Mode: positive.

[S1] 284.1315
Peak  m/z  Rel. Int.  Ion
1  75.0271  0.03
2  86.0971  0.04  C5H12N+
3  91.0218  0.15  C3H7OS+
4  97.0290  0.03
5  103.0217  0.04
6  105.0704  1.00  C8H9+
7  122.0968  0.27  C8H12N+
8  127.0215  0.16  C6H7OS+
9  134.0966  0.16  C9H12N+
10  145.0320  0.05  C6H9O2S+
11  163.0425  0.33  C6H11O3S+
12  164.1072  0.08  C10H14NO+
13  194.1177  0.07  C11H16NO2+
14  200.1072  0.22  C13H14NO+
15  218.1176  0.04
16  248.1104  0.27  C14H18NOS+
17  266.1193  0.11
18  284.1306  0.45  precursor
Ion C14H22NO3S+, likely [M+H]+ of C14H21NO3S; structure open. Confidence 0.85. Elutes at 3.5 min.

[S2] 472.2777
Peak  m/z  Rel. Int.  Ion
1  84.0814  0.12  C5H10N+
2  86.0971  0.29  C5H12N+
3  110.0716  0.05  C5H8N3+
4  116.0710  0.12  C5H10NO2+
5  120.0811  0.04  C8H10N+
6  127.0869  0.63  C6H11N2O+
7  129.1025  0.11  C6H13N2O+
8  155.0817  0.69  C7H11N2O2+
9  169.1334  0.06  C9H17N2O+
10  173.1288  0.37  C8H17N2O2+
11  201.1237  0.12  C9H17N2O3+
12  215.1393  1.00  C10H19N2O3+
13  226.1555  0.06  C11H20N3O2+
14  254.1511  0.05  C12H20N3O3+
15  255.1346  0.06  C12H19N2O4+
16  272.1606  0.89  C12H22N3O4+
17  454.2666  0.07  C21H36N5O6+
18  472.2717  0.12
Ion C21H38N5O7+, likely [M+H]+ of C21H37N5O7; structure open. Likely class: Polypeptides. Confidence 0.98. Elutes at 3.5 min.

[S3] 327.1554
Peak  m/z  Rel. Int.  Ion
1  86.0971  0.01
2  99.0810  0.03  C6H11O+
3  111.0557  0.11  C5H7N2O+
4  157.0609  0.04  C6H9N2O3+
5  237.1597  0.02
6  263.1391  0.09  C14H19N2O3+
7  281.1497  0.52  C14H21N2O4+
8  309.1426  0.02
9  327.1551  1.00  precursor
Ion C15H23N2O6+, likely [M+H]+ of C15H22N2O6; structure open. Confidence 0.72. Elutes at 3.6 min.

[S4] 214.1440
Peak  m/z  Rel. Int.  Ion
1  79.0549  0.03
2  82.0657  0.02
3  84.0814  0.02
4  86.0970  0.02
5  98.0605  0.02
6  105.0704  0.17  C8H9+
7  107.0860  0.02
8  124.1123  0.06  C8H14N+
9  168.1021  0.14  C9H14NO2+
10  168.1382  0.03
11  170.1178  0.03  C9H16NO2+
12  184.1123  0.02
13  196.1127  0.09
14  196.1333  0.74  C11H18NO2+
15  197.1171  0.02
16  214.1437  1.00  precursor
The ion is C11H20NO3+. Confidence 0.99. Elutes at 3.6 min.

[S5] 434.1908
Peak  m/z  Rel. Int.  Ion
1  86.0971  0.36  C5H12N+
2  114.0554  0.40  C5H8NO2+
3  116.0710  0.24  C5H10NO2+
4  130.0654  0.29  C9H8N+
5  144.0809  0.45  C10H10N+
6  156.0809  0.22  C11H10N+
7  170.0602  0.37  C11H8NO+
8  171.0768  0.33  C7H11N2O3+
9  210.0915  1.00  C14H12NO+
10  221.1284  0.30  C12H17N2O2+
11  228.1021  0.52  C14H14NO2+
12  246.1126  0.60  C14H16NO3+
13  273.1234  0.73  C15H17N2O3+
14  285.1231  0.52  C16H17N2O3+
15  380.1606  0.32  C21H22N3O4+
16  398.1716  0.25  C21H24N3O5+
17  416.1799  0.30
18  434.1861  0.33
Ion C21H28N3O7+, likely [M+H]+ of C21H27N3O7; structure open. Confidence 0.95. Elutes at 3.6 min.

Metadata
Species: Mus musculus
Acquired on: Q Exactive
Preparation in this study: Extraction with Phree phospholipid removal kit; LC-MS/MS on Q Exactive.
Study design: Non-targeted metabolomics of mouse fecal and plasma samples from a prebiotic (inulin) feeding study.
Material: feces
Extract: Phree phospholipid removal kit
Treatment: inulin prebiotic
Dataset: Plasma and Fecal Samples
